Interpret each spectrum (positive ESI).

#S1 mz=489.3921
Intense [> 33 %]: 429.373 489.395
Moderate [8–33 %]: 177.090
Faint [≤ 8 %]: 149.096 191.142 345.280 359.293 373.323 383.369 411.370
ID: Composition C31H53O4+; not identified further. Retention time: 337 s.
Peak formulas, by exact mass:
149.096 C10H13O+
345.280 C23H37O2+ (loss of C8H16O2)
359.293 C24H39O2+ (loss of C7H14O2)
383.369 C28H47+ (loss of C3H6O4)
429.373 C29H49O2+ (loss of C2H4O2)
489.395 precursor

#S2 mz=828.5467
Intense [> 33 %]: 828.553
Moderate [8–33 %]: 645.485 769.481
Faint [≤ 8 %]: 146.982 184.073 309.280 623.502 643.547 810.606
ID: C46H80NNaO8P+; most likely C46H80NO8P as [M+Na]+. No structure assigned. Class: Glycerophospholipids. Retention time: 344 s.
Peak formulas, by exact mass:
146.982 C2H5NaO4P+
769.481 C43H71NaO8P+ (loss of C3H9N)
828.553 precursor

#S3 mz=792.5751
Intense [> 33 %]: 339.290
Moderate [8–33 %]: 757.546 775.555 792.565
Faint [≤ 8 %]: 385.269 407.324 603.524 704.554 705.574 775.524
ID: C42H83NO10P+; most likely C42H79O10P as [M+NH4]+. No structure assigned. Class: Glycerophospholipids. Retention time: 345 s.
Peak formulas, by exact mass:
339.290 C21H39O3+
775.555 C42H80O10P+ (loss of NH3)

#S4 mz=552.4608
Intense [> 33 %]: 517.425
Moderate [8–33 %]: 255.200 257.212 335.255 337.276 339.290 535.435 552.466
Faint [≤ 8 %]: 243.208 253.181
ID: C33H62NO5+; most likely C33H58O5 as [M+NH4]+. No structure assigned. Class: Glycerolipids. Retention time: 358 s.
Peak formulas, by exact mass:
257.212 C15H29O3+
337.276 C21H37O3+
339.290 C21H39O3+
517.425 C33H57O4+ (loss of H2O + NH3)
535.435 C33H59O5+ (loss of NH3)
552.466 precursor

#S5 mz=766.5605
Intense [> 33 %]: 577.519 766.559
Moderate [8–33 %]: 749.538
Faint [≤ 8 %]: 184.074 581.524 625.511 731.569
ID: PG 34:1, C40H77O10P, [M+NH4]+; phosphatidylglycerol (or its isomer BMP) by its class-specific fragments. Sum composition; the individual chains are not resolved. Retention time: 359 s.
Peak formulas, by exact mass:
577.519 C37H69O4+ (loss of C3H12NO6P)
749.538 C40H78O10P+ (loss of NH3)
766.559 precursor

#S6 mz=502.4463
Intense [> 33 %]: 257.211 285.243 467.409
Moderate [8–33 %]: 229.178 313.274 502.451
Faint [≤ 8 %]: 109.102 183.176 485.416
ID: Level 3: DG 12:0_14:0 | C29H56O5 | [M+NH4]+. Retention time: 363 s.
Peak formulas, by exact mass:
257.211 C15H29O3+
285.243 C17H33O3+
313.274 C19H37O3+ (loss of C10H23NO2)
467.409 C29H55O4+ (loss of H2O + NH3)
502.451 precursor

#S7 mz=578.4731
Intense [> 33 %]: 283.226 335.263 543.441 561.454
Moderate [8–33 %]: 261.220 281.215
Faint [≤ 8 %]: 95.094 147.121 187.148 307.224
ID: Tentative composition C35H64NO5+. Retention time: 365 s.
Peak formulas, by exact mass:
281.215 C20H27N+•
283.226 C17H31O3+
543.441 C35H59O4+ (loss of H2O + NH3)
561.454 C35H61O5+ (loss of NH3)

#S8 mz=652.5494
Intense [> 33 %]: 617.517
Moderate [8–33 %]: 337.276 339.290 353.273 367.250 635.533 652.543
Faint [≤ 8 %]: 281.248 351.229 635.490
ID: C39H74NO6+; most likely C39H70O6 as [M+NH4]+. No structure assigned. Class: Glycerolipids. Retention time: 373 s.
Peak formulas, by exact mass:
337.276 C21H37O3+
339.290 C21H39O3+
353.273 C24H35NO+•
367.250 C21H35O5+
617.517 C39H69O5+ (loss of H2O + NH3)

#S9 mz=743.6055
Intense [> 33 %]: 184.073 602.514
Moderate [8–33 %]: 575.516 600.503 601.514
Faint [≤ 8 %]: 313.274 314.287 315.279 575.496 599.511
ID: SM 37:2;O2, C42H83N2O6P, [M+H]+; sphingomyelin by its class-specific fragments. Retention time: 378 s.
Peak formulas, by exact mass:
184.073 C5H15NO4P+
313.274 C19H37O3+

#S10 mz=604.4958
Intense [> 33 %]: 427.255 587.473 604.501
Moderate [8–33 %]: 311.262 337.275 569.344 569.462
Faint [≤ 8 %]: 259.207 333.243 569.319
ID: Precursor ion composition C37H66NO5+; no structure assigned. Retention time: 381 s.
Peak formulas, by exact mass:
259.207 C18H27O+
311.262 C22H33N+•
333.243 C21H33O3+
337.275 C21H37O3+
604.501 precursor

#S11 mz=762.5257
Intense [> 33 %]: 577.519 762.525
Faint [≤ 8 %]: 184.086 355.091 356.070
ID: PS 34:1, C40H76NO10P, [M+H]+; phosphatidylserine by its class-specific fragments. Retention time: 384 s.
Peak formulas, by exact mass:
577.519 C37H69O4+ (loss of C3H8NO6P)
762.525 precursor

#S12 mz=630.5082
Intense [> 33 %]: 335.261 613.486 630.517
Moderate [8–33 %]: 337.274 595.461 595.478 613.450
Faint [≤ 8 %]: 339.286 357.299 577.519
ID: Fragments are those of a diacylglycerol. Mass fits DG 18:3_18:3, C39H64O5, as [M+NH4]+. Retention time: 388 s.
Peak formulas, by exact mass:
335.261 C21H35O3+
337.274 C21H37O3+
613.486 C39H65O5+ (loss of NH3)
630.517 precursor

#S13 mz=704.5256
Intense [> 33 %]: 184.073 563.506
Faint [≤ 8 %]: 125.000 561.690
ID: Composition C38H75NO8P+; not identified further. Retention time: 388 s.
Peak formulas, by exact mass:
184.073 C5H15NO4P+
563.506 C36H67O4+ (loss of C2H8NO4P)

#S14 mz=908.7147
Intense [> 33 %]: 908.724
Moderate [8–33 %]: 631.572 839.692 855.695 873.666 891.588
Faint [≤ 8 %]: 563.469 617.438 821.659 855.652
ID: No confident match or formula. Retention time: 390 s.

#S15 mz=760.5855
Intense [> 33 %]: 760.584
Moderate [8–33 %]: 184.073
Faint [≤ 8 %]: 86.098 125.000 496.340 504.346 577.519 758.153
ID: [M+H]+ of PC 34:1, C42H82NO8P (rule-based lipid annotation). Retention time: 393 s.
Peak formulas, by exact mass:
125.000 C2H6O4P+
184.073 C5H15NO4P+
496.340 C24H51NO7P+
760.584 precursor

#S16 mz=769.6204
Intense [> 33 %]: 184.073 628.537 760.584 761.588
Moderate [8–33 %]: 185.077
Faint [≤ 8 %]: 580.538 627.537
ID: Formula only (level 4): ion C44H86N2O6P+; adduct uncertain. Retention time: 395 s.
Peak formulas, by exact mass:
184.073 C5H15NO4P+

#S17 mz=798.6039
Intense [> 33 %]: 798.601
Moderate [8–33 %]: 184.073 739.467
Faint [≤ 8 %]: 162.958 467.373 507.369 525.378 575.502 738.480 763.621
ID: The ion is best explained as C45H85NO8P+. Retention time: 395 s.
Peak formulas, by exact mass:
184.073 C5H15NO4P+
467.373 C28H51O5+
575.502 C37H67O4+
798.601 precursor

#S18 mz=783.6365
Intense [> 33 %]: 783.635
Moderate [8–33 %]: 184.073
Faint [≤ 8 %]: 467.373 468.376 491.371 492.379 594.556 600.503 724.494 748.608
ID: SM 40:3;O2, C45H87N2O6P, [M+H]+; sphingomyelin by its class-specific fragments. Retention time: 402 s.
Peak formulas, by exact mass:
184.073 C5H15NO4P+
783.635 precursor

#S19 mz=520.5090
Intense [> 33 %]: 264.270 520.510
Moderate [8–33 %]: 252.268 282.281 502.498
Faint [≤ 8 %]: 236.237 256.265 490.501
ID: Composition C34H66NO2+; not identified further. Class: Sphingolipids. Retention time: 408 s.
Peak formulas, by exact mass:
236.237 C16H30N+
252.268 C17H34N+
264.270 C18H34N+
282.281 C18H36NO+
502.498 C34H64NO+ (loss of H2O)
520.510 precursor

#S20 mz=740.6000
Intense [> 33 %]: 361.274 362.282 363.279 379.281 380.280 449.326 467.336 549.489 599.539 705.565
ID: Composition C43H82NO8+; not identified further. Retention time: 415 s.
Peak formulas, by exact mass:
361.274 C23H37O3+
362.282 C23H38O3+•
363.279 C22H37NO3+•
380.280 C22H38NO4+
467.336 C27H47O6+
549.489 C35H65O4+ (loss of C8H17NO4)
599.539 C40H71O3+ (loss of C3H11NO5)
705.565 C43H77O7+ (loss of H2O + NH3)

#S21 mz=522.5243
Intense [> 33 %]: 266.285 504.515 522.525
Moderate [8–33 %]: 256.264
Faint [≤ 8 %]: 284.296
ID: Composition C34H68NO2+; not identified further. Retention time: 416 s.
Peak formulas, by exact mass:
256.264 C16H34NO+
266.285 C18H36N+
284.296 C18H38NO+
504.515 C34H66NO+ (loss of H2O)
522.525 precursor

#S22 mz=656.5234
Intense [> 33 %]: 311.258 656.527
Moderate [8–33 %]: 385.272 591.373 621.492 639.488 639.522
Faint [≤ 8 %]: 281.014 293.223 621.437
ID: Fragments are those of a diacylglycerol. Mass fits DG 16:1_22:6, C41H66O5, as [M+NH4]+. Retention time: 417 s.
Peak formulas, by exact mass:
311.258 C19H35O3+
621.492 C41H65O4+ (loss of H2O + NH3)
639.522 C41H69NO4+•
656.527 precursor

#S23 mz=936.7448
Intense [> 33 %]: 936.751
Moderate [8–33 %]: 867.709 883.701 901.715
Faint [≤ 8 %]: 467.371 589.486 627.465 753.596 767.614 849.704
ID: No annotation. Retention time: 420 s.

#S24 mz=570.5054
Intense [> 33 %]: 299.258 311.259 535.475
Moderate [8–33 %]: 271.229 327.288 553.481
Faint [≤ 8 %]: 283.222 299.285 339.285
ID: C34H68NO5+; most likely C34H64O5 as [M+NH4]+. No structure assigned. Class: Glycerolipids. Retention time: 421 s.
Peak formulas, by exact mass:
299.258 C18H35O3+
311.259 C19H35O3+
535.475 C34H63O4+ (loss of H2O + NH3)
553.481 C34H65O5+ (loss of NH3)

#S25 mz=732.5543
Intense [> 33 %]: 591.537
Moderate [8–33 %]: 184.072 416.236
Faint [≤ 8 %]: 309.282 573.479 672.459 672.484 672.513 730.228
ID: Precursor ion composition C40H79NO8P+; no structure assigned. Retention time: 424 s.
Peak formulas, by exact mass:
591.537 C38H71O4+ (loss of C2H8NO4P)

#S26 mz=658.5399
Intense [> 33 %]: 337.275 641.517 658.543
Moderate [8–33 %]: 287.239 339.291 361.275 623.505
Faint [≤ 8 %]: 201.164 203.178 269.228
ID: Lipid: DG 18:2_20:4 (C41H68O5, [M+NH4]+). Double-bond positions are not determined. Retention time: 432 s.
Peak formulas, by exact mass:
269.228 C20H29+
287.239 C20H31O+
337.275 C21H37O3+
339.291 C21H39O3+
361.275 C23H37O3+
623.505 C41H67O4+ (loss of H2O + NH3)
641.517 C41H69O5+ (loss of NH3)
658.543 precursor

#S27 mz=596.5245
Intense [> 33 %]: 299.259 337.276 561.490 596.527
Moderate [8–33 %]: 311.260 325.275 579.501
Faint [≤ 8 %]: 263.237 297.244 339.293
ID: [M+NH4]+ of DG 15:0_18:2, C36H66O5 (rule-based lipid annotation). Chain lengths come from the fragments; sn-positions and double-bond positions are open. Retention time: 434 s.
Peak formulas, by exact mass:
299.259 C18H35O3+
311.260 C19H35O3+
325.275 C20H37O3+
337.276 C21H37O3+
561.490 C36H65O4+ (loss of H2O + NH3)
579.501 C36H67O5+ (loss of NH3)
596.527 precursor

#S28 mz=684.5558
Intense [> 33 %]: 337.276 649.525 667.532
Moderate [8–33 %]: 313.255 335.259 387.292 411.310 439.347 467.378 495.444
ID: Composition C43H74NO5+; not identified further. Retention time: 438 s.
Peak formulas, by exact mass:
335.259 C21H35O3+
337.276 C21H37O3+
387.292 C25H39O3+
411.310 C24H43O5+
439.347 C29H45NO2+•
667.532 C43H71O5+ (loss of NH3)

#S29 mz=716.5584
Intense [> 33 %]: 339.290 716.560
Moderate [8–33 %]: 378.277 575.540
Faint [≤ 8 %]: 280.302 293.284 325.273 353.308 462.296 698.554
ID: C40H79NO7P+; most likely C40H78NO7P as [M+H]+. No structure assigned. Retention time: 438 s.
Peak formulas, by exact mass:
293.284 C20H37O+
325.273 C20H37O3+
339.290 C21H39O3+
353.308 C22H41O3+
378.277 C19H41NO4P+
575.540 C38H71O3+ (loss of C2H8NO4P)
698.554 C40H77NO6P+ (loss of H2O)
716.560 precursor

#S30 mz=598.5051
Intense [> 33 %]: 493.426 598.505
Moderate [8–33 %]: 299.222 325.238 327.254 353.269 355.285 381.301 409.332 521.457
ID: Composition C35H68NO6+; not identified further. Class: Glycerolipids. Retention time: 440 s.
Peak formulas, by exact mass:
299.222 C17H31O4+
325.238 C19H33O4+
327.254 C19H35O4+
353.269 C21H37O4+
355.285 C21H39O4+
381.301 C23H41O4+
409.332 C25H45O4+ (loss of C10H23NO2)
493.426 C31H57O4+ (loss of C4H11NO2)
521.457 C33H61O4+ (loss of C2H7NO2)
598.505 precursor

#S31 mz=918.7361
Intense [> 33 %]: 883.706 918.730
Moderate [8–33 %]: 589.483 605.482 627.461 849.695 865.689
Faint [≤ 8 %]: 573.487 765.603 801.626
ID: Unknown. Retention time: 441 s.

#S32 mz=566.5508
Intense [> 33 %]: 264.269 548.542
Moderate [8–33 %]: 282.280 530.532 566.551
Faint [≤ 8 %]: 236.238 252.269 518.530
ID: [M+H]+ of Cer 18:1;O2/18:0, C36H71NO3 (rule-based lipid annotation). Retention time: 442 s.
Peak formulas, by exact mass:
252.269 C17H34N+
264.269 C18H34N+
282.280 C18H36NO+
530.532 C36H68NO+ (loss of 2 H2O)
548.542 C36H70NO2+ (loss of H2O)
566.551 precursor

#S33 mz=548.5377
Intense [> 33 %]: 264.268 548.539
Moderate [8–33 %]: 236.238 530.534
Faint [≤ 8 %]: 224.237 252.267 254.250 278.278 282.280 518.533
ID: Composition C36H70NO2+; not identified further. Retention time: 444 s.
Peak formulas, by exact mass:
224.237 C15H30N+
236.238 C16H30N+
264.268 C18H34N+
282.280 C18H36NO+
518.533 C35H68NO+ (loss of CH2O)
530.534 C36H68NO+ (loss of H2O)
548.539 precursor

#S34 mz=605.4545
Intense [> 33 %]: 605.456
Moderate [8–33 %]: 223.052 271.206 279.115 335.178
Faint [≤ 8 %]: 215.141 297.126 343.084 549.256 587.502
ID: Tentative composition C35H66KO5+. Retention time: 444 s.
Peak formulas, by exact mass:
223.052 C13H12KO+
271.206 C19H27O+
279.115 C17H20KO+
297.126 C17H22KO2+
605.456 precursor

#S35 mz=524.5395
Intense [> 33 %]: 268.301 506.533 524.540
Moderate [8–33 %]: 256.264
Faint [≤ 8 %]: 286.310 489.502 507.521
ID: Composition C34H70NO2+; not identified further. Retention time: 447 s.
Peak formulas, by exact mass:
256.264 C16H34NO+
268.301 C18H38N+
286.310 C18H40NO+
506.533 C34H68NO+ (loss of H2O)
524.540 precursor

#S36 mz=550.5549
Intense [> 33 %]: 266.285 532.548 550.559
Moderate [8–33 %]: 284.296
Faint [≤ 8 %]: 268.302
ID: Composition C36H72NO2+; not identified further. Retention time: 452 s.
Peak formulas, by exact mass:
266.285 C18H36N+
284.296 C18H38NO+
532.548 C36H70NO+ (loss of H2O)
550.559 precursor

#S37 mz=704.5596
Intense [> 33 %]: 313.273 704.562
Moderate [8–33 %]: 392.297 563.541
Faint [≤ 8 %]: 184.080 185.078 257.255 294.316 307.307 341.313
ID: Composition C39H79NO7P+; not identified further. Class: Glycerophospholipids. Retention time: 453 s.
Peak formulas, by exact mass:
294.316 C20H40N+
313.273 C19H37O3+
563.541 C37H71O3+ (loss of C2H8NO4P)
704.562 precursor

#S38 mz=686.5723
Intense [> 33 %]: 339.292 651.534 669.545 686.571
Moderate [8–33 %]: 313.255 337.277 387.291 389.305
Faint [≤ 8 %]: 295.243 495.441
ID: Level 3: DG 18:1_22:5 | C43H72O5 | [M+NH4]+. Retention time: 457 s.
Peak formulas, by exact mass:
295.243 C22H31+
313.255 C22H33O+
337.277 C24H35N+•
339.292 C21H39O3+
387.291 C25H39O3+
389.305 C25H41O3+
495.441 C31H59O4+ (loss of C12H17NO)
651.534 C43H71O4+ (loss of H2O + NH3)
669.545 C43H73O5+ (loss of NH3)
686.571 precursor

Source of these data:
Run type: pooled QC
Method: positive ion mode
Study: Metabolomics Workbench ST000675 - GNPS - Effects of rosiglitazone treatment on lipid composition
Keywords: Metabolomics Workbench, ST000675, MS analysis
Repository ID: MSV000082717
